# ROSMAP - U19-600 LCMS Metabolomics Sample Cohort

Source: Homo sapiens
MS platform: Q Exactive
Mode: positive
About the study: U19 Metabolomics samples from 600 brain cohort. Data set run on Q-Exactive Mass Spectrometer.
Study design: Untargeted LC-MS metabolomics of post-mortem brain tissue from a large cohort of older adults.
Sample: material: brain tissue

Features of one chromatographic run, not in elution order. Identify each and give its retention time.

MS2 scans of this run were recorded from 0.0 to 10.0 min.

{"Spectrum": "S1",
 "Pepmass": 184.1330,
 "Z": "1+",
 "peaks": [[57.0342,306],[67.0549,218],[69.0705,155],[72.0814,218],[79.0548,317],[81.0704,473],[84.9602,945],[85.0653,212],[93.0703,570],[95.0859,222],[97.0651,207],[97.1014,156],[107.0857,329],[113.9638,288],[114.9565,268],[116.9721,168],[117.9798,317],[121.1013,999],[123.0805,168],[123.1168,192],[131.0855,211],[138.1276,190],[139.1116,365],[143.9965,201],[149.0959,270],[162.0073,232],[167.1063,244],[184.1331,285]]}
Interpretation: Composition C10H18NO2+; not identified further. RT = 2.9 min.
Peaks: 184.1331 = C10H18NO2+ (precursor); 167.1063 = C10H15O2+ (loss of NH3); 149.0959 = C10H13O+ (loss of H2O + NH3); 139.1116 = C9H15O+ (loss of CH3NO); 131.0855 = C10H11+ (loss of 2 H2O + NH3); 123.1168 = C9H15+ (loss of CH3NO2); 123.0805 = C8H11O+ (loss of C2H7NO); 121.1013 = C9H13+ (loss of CH5NO2); 107.0857 = C8H11+ (loss of C2H7NO2); 97.1014 = C7H13+ (loss of C3H5NO2); 97.0651 = C6H9O+ (loss of C4H9NO); 95.0859 = C7H11+ (loss of C3H7NO2); 93.0703 = C7H9+ (loss of C3H9NO2); 85.0653 = C5H9O+ (loss of C5H9NO); 81.0704 = C6H9+; 79.0548 = C6H7+; 69.0705 = C5H9+; 67.0549 = C5H7+; 57.0342 = C3H5O+

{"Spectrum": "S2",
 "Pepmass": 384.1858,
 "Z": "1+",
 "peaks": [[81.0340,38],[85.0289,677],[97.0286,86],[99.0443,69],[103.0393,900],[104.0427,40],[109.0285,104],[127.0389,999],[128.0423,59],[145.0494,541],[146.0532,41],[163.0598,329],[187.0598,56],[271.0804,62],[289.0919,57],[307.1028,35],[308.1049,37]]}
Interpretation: C15H30NO10+; most likely C15H26O10 as [M+NH4]+. No structure assigned. Class: Saccharolipids. RT = 2.1 min.
Structure candidates for C15H26O10 [M+NH4]+, most likely first: CC(C)OC1OC(COC(=O)CC(C)(O)CC(=O)O)C(O)C(O)C1O: 22%; CC(C)OC1OC(CO)C(OC(=O)CC(C)(O)CC(=O)O)C(O)C1O: 13%; not listed: 65%
Peaks: 289.0919 = C12H17O8+ (loss of C3H13NO2); 187.0598 = C8H11O5+; 163.0598 = C6H11O5+; 145.0494 = C6H9O4+; 127.0389 = C6H7O3+; 109.0285 = C6H5O2+; 103.0393 = C4H7O3+; 99.0443 = C5H7O2+; 97.0286 = C5H5O2+; 85.0289 = C4H5O2+

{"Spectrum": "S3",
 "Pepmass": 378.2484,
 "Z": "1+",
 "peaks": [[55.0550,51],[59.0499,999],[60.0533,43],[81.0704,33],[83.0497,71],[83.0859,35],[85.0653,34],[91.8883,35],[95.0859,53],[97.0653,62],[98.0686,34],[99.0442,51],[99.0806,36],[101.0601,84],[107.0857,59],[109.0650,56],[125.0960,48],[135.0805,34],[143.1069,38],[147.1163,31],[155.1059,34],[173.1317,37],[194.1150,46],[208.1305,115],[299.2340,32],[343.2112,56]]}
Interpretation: C18H36NO7+; most likely C18H32O7 as [M+NH4]+. No structure assigned. RT = 3.4 min.
Peaks: 343.2112 = C18H31O6+ (loss of H2O + NH3); 125.0960 = C8H13O+; 109.0650 = C7H9O+; 107.0857 = C8H11+; 101.0601 = C5H9O2+; 99.0442 = C5H7O2+; 97.0653 = C6H9O+; 95.0859 = C7H11+; 83.0497 = C5H7O+; 59.0499 = C3H7O+; 55.0550 = C4H7+

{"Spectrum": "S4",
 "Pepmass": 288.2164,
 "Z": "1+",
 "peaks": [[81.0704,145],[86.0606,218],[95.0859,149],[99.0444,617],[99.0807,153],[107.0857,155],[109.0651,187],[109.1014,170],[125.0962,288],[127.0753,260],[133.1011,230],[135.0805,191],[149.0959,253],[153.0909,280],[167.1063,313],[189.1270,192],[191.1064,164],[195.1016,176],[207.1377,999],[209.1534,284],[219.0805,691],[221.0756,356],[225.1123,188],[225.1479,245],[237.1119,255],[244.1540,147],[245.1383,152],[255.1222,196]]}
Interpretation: Composition C15H30NO4+; not identified further. RT = 2.6 min.
Peaks: 244.1540 = C12H22NO4+ (loss of C3H8); 225.1479 = C13H21O3+ (loss of C2H9NO); 209.1534 = C13H21O2+ (loss of C2H9NO2); 207.1377 = C13H19O2+ (loss of C2H11NO2); 189.1270 = C13H17O+ (loss of C2H13NO3); 153.0909 = C9H13O2+; 149.0959 = C10H13O+; 135.0805 = C9H11O+; 133.1011 = C10H13+; 127.0753 = C7H11O2+; 125.0962 = C8H13O+; 109.1014 = C8H13+; 109.0651 = C7H9O+; 107.0857 = C8H11+; 99.0807 = C6H11O+; 99.0444 = C5H7O2+; 95.0859 = C7H11+; 81.0704 = C6H9+

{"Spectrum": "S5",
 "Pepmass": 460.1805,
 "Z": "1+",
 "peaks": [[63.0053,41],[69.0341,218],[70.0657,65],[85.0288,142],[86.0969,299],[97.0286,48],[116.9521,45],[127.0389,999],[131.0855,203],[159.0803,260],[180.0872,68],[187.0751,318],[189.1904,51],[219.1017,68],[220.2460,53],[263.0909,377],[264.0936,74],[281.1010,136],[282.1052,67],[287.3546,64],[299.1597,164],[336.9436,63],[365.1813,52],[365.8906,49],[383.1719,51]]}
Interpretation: Composition C20H30NO11+; not identified further. RT = 2.3 min.
Peaks: 263.0909 = C14H15O5+; 219.1017 = C13H15O3+; 187.0751 = C12H11O2+; 180.0872 = C6H14NO5+; 159.0803 = C11H11O+; 131.0855 = C10H11+; 127.0389 = C6H7O3+; 97.0286 = C5H5O2+; 85.0288 = C4H5O2+; 69.0341 = C4H5O+
